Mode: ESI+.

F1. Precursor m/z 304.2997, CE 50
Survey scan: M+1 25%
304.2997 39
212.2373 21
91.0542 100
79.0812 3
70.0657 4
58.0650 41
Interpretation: Ion formula C21H38N+; adduct and structure open. Likely class: Benzene and substituted derivatives. Confidence 1.00. Retention time: 1000 s.
Annotated peaks: 304.2997: precursor; 212.2373: C14H30N+ (C7H8 lost); 91.0542: C7H7+; 58.0650: C3H8N+

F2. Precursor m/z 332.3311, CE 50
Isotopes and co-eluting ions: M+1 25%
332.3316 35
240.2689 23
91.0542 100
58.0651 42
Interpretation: Ion formula C23H42N+; adduct and structure open. Likely class: Benzene and substituted derivatives. Confidence 1.00. Retention time: 1002 s.
Annotated peaks: 332.3316: precursor; 240.2689: C16H34N+ (C7H8 lost); 91.0542: C7H7+; 58.0651: C3H8N+

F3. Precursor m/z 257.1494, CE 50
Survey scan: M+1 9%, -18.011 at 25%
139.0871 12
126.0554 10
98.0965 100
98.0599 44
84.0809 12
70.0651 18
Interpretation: Ion formula C12H21N2O4+; adduct and structure open. Likely class: Carboxylic acids and derivatives. Confidence 0.99. Retention time: 1004 s.
Annotated peaks: 139.0871: C7H11N2O+; 126.0554: C6H8NO2+; 98.0965: C6H12N+; 98.0599: C5H8NO+; 84.0809: C5H10N+; 70.0651: C4H8N+

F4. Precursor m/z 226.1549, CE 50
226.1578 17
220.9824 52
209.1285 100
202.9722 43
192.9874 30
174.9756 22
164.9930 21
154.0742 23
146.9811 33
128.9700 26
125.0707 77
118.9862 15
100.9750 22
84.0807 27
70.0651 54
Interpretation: Ion C11H20N3O2+, likely [M+H]+ of C11H19N3O2; structure open. Likely class: Carboxylic acids and derivatives. Confidence 0.97. Retention time: 1003 s.
Annotated peaks: 209.1285: C11H17N2O2+ (NH3 lost); 154.0742: C7H10N2O2+•; 125.0707: C6H9N2O+; 84.0807: C5H10N+; 70.0651: C4H8N+
Ranked candidates for C11H19N3O2 [M+H]+: NCCCCC1NC(=O)C2CCCN2C1=O: 31%; something else: 69%

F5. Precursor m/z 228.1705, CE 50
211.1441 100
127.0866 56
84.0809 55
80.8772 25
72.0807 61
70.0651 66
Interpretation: Ion formula C11H22N3O2+; adduct and structure open. Confidence 0.97. Retention time: 1003 s.
Annotated peaks: 211.1441: C11H19N2O2+ (NH3 lost); 127.0866: C6H11N2O+; 84.0809: C5H10N+; 72.0807: C4H10N+; 70.0651: C4H8N+

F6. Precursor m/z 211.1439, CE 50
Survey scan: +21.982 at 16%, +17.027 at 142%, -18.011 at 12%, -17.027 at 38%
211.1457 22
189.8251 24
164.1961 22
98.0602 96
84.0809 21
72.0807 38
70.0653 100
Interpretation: Ion formula C11H19N2O2+; adduct and structure open. Likely class: Carboxylic acids and derivatives. Confidence 1.00. Retention time: 999 s.
Annotated peaks: 211.1457: precursor; 98.0602: C5H8NO+; 84.0809: C5H10N+; 72.0807: C4H10N+; 70.0653: C4H8N+

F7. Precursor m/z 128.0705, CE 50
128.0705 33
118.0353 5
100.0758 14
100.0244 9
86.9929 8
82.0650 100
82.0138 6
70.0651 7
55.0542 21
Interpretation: Ion formula C6H10NO2+; adduct and structure open. Confidence 1.00. Retention time: 1004 s.
Annotated peaks: 128.0705: precursor; 100.0758: C5H10NO+ (CO lost); 82.0650: C5H8N+ (CH2O2 lost); 70.0651: C4H8N+ (C2H2O2 lost); 55.0542: C4H7+ (C2H3NO2 lost)
Ranked candidates: O=C(O)C1=NCCCC1 as [M+H]+: 31%; Isoguvacine, O=C(O)C1=CCNCC1 as [M+H]+: 7%; O=C(O)C1CCC(O)CN1 as [M+H-H2O]+: 4%; 4-Methylene-proline, C=C1CNC(C(=O)O)C1 as [M+H]+: 4%; something else: 54%

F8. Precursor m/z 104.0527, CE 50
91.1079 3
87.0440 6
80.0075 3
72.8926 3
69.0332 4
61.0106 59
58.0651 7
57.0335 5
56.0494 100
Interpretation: Ion formula C4H10NS+; adduct and structure open. Possibly formed in the source. Confidence 1.00. Retention time: 1000 s.
Annotated peaks: 61.0106: C2H5S+ (C2H5N lost); 58.0651: C3H8N+ (CH2S lost); 56.0494: C3H6N+ (CH4S lost)

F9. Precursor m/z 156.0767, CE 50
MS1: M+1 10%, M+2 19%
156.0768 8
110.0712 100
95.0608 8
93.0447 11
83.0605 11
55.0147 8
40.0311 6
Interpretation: Ion formula C6H10N3O2+; adduct and structure open. Likely class: Carboxylic acids and derivatives. Possibly formed in the source. Confidence 1.00. Retention time: 1004 s.
Annotated peaks: 156.0768: precursor; 110.0712: C5H8N3+ (CH2O2 lost); 95.0608: C5H7N2+ (CH3NO2 lost); 93.0447: C5H5N2+ (CH5NO2 lost); 83.0605: C4H7N2+ (C2H3NO2 lost)

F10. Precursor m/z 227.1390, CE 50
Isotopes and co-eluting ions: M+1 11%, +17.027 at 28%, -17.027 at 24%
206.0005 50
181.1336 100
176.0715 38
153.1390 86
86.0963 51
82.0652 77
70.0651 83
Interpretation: Ion C11H19N2O3+, likely [M+H]+ of C11H18N2O3; structure open. Likely class: Carboxylic acids and derivatives. Confidence 0.92. Retention time: 1004 s.
Annotated peaks: 181.1336: C10H17N2O+ (CH2O2 lost); 153.1390: C9H17N2+ (C2H2O3 lost); 86.0963: C5H12N+; 82.0652: C5H8N+; 70.0651: C4H8N+

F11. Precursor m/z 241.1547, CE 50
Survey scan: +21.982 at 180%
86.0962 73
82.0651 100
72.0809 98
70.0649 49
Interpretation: Ion formula C12H21N2O3+; adduct and structure open. Likely class: Carboxylic acids and derivatives. Confidence 1.00. Retention time: 1000 s.
Annotated peaks: 86.0962: C5H12N+; 82.0651: C5H8N+; 72.0809: C4H10N+; 70.0649: C4H8N+

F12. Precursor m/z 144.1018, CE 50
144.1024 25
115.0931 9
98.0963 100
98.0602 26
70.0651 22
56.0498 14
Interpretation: Ion formula C7H14NO2+; adduct and structure open. Likely class: Carboxylic acids and derivatives. Confidence 1.00. Retention time: 1003 s.
Annotated peaks: 144.1024: precursor; 98.0963: C6H12N+ (CH2O2 lost); 98.0602: C5H8NO+ (C2H6O lost); 70.0651: C4H8N+ (C3H6O2 lost); 56.0498: C3H6N+ (C4H8O2 lost)

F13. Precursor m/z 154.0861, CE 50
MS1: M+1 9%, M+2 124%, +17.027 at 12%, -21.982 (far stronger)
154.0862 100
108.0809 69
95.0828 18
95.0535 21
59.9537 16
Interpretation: Ion formula C8H12NO2+; adduct and structure open. Confidence 0.99. Retention time: 1004 s.
Annotated peaks: 154.0862: precursor; 108.0809: C7H10N+ (CH2O2 lost)
Ranked candidates for C8H11NO2 [M+H]+: 2-(1,4-dimethylpyrrol-2-yl)acetic acid, Cc1cc(CC(=O)O)n(C)c1: 16%; something else: 84%

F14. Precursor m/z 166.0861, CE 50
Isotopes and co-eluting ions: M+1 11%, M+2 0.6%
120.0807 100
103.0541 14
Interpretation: [M+H]+ of Phenylalanine (C9H11NO2); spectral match. NC(Cc1ccccc1)C(=O)O. Class: Carboxylic acids and derivatives. Retention time: 1000 s.
Annotated peaks: 120.0807: C8H10N+ (CH2O2 lost); 103.0541: C8H7+ (CH5NO2 lost)

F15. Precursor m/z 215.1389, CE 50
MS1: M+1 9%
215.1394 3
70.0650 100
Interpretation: Ion C10H19N2O3+, likely [M+H]+ of C10H18N2O3; structure open. Likely class: Carboxylic acids and derivatives. Confidence 0.99. Retention time: 1005 s.
Annotated peaks: 215.1394: precursor; 70.0650: C4H8N+
Ranked candidates for C10H18N2O3 [M+H]+: H-Pro-Val-OH, CC(C)C(NC(=O)C1CCCN1)C(=O)O: 41%; something else: 59%

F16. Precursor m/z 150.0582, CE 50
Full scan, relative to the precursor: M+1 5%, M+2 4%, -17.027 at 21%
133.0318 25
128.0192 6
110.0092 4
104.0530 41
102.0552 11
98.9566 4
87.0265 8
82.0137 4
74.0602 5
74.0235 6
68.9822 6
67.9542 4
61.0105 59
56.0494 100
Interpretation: [M+H]+, C5H11NO2S, CSCCC(N)C(=O)O, Methionine [level 2]. Class: Organic acids and derivatives > Carboxylic acids and derivatives. Retention time: 1001 s.
Annotated peaks: 133.0318: C5H9O2S+ (NH3 lost); 104.0530: C4H10NS+ (CH2O2 lost); 102.0552: C4H8NO2+ (CH4S lost); 87.0265: C4H7S+ (CH5NO2 lost); 74.0602: C3H8NO+ (C2H4OS lost); 74.0235: C2H4NO2+ (C3H8S lost); 61.0105: C2H5S+ (C3H7NO2 lost); 56.0494: C3H6N+ (C2H6O2S lost)

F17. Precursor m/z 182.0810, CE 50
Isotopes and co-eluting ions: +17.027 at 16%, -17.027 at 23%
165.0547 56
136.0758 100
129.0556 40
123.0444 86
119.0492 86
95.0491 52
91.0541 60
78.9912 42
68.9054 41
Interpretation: Tentative: Tyrosine (C9H11NO3, [M+H]+), NC(Cc1ccc(O)cc1)C(=O)O, or a close isomer. Belongs to Organic acids and derivatives / Carboxylic acids and derivatives. Retention time: 1001 s.
Annotated peaks: 165.0547: C9H9O3+ (NH3 lost); 136.0758: C8H10NO+ (CH2O2 lost); 123.0444: C7H7O2+ (C2H5NO lost); 119.0492: C8H7O+ (CH5NO2 lost); 95.0491: C6H7O+ (C3H5NO2 lost); 91.0541: C7H7+ (C2H5NO3 lost)

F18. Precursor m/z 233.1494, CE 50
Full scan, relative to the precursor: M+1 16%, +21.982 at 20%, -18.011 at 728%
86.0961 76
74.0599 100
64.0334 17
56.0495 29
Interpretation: Ion C10H21N2O4+, likely [M+H]+ of C10H20N2O4; structure open. Likely class: Carboxylic acids and derivatives. Confidence 0.99. Retention time: 1000 s.
Annotated peaks: 86.0961: C5H12N+; 74.0599: C3H8NO+; 56.0495: C3H6N+
Ranked candidates for C10H20N2O4 [M+H]+: Threonylleucine, CC(C)CC(NC(=O)C(N)C(C)O)C(=O)O: 11%; Thr-Ile, CCC(C)C(NC(=O)C(N)C(C)O)C(=O)O: 5%; something else: 84%

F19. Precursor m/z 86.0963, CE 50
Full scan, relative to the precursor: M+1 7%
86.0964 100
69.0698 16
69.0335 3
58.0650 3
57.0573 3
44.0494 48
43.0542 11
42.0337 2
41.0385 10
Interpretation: Ion formula C5H12N+; adduct and structure open. Possibly formed in the source. Confidence 1.00. Retention time: 1003 s.
Annotated peaks: 86.0964: precursor; 69.0698: C5H9+ (NH3 lost); 58.0650: C3H8N+ (C2H4 lost); 44.0494: C2H6N+ (C3H6 lost); 43.0542: C3H7+ (C2H5N lost); 42.0337: C2H4N+ (C3H8 lost); 41.0385: C3H5+ (C2H7N lost)

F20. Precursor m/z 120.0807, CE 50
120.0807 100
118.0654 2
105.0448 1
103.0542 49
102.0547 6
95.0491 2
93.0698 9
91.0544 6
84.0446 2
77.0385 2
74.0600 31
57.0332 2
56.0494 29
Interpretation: Ion formula C8H10N+; adduct and structure open. Possibly formed in the source. Confidence 1.00. Retention time: 1002 s.
Annotated peaks: 120.0807: precursor; 103.0542: C8H7+ (NH3 lost); 93.0698: C7H9+ (HCN lost); 91.0544: C7H7+ (CH3N lost); 77.0385: C6H5+ (C2H5N lost); 56.0494: C3H6N+ (C5H4 lost)

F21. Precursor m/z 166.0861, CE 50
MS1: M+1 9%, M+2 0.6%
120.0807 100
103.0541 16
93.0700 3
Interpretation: Phenylalanine, C9H11NO2, [M+H]+, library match (level 2). SMILES NC(Cc1ccccc1)C(=O)O. Compound class: Carboxylic acids and derivatives. Retention time: 1004 s.
Annotated peaks: 120.0807: C8H10N+ (CH2O2 lost); 103.0541: C8H7+ (CH5NO2 lost); 93.0700: C7H9+ (C2H3NO2 lost)

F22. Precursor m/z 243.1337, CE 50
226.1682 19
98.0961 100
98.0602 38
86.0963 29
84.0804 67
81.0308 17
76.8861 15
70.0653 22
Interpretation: Ion formula C11H19N2O4+; adduct and structure open. Confidence 0.99. Retention time: 1005 s.
Annotated peaks: 98.0961: C6H12N+; 98.0602: C5H8NO+; 86.0963: C5H12N+; 84.0804: C5H10N+; 70.0653: C4H8N+

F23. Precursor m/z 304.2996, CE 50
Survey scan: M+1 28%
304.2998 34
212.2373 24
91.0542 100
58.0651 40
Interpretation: Benzododecinium, CCCCCCCCCCCC[N+](C)(C)Cc1ccccc1 or a close isomer (C21H38N, [M]+). Likely class: Benzene and substituted derivatives. Confidence 0.97. Retention time: 1005 s.
Annotated peaks: 304.2998: precursor; 212.2373: C14H30N+ (C7H8 lost); 91.0542: C7H7+; 58.0651: C3H8N+
Ranked candidates for C21H38N [M]+: Benzododecinium, CCCCCCCCCCCC[N+](C)(C)Cc1ccccc1: 97%; something else: 3%

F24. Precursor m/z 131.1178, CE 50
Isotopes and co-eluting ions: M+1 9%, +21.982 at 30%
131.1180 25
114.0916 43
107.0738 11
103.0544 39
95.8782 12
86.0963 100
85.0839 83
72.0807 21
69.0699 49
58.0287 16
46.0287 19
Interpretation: Ion C6H15N2O+, likely [M+H]+ of C6H14N2O; structure open. Likely class: Carboxylic acids and derivatives. Confidence 0.96. Retention time: 1000 s.
Annotated peaks: 131.1180: precursor; 114.0916: C6H12NO+ (NH3 lost); 86.0963: C5H12N+ (CH3NO lost); 72.0807: C4H10N+ (C2H5NO lost); 69.0699: C5H9+ (CH6N2O lost); 58.0287: C2H4NO+ (C4H11N lost); 46.0287: CH4NO+ (C5H11N lost)
Ranked candidates for C6H14N2O [M+H]+: N-(5-aminopentyl)formamide, NCCCCCNC=O: 45%; something else: 55%

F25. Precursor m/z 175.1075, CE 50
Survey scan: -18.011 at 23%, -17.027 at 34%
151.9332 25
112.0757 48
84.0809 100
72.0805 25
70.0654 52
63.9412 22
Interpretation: Ion formula C7H15N2O3+; adduct and structure open. Likely class: Carboxylic acids and derivatives. Confidence 0.99. Retention time: 1003 s.
Annotated peaks: 112.0757: C6H10NO+ (CH5NO2 lost); 84.0809: C5H10N+ (C2H5NO3 lost); 72.0805: C4H10N+; 70.0654: C4H8N+
Ranked candidates for C7H14N2O3 [M+H]+: N-epsilon-Formyl-L-lysine, NC(CCCCNC=O)C(=O)O: 20%; something else: 80%

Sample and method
Source: Escherichia coli
Mass spectrometer: Thermo Orbitrap Exploris 240
Sample: dose: 4x MIC; strain: clinical isolate; material: culture supernatant; time: 0 h
Project: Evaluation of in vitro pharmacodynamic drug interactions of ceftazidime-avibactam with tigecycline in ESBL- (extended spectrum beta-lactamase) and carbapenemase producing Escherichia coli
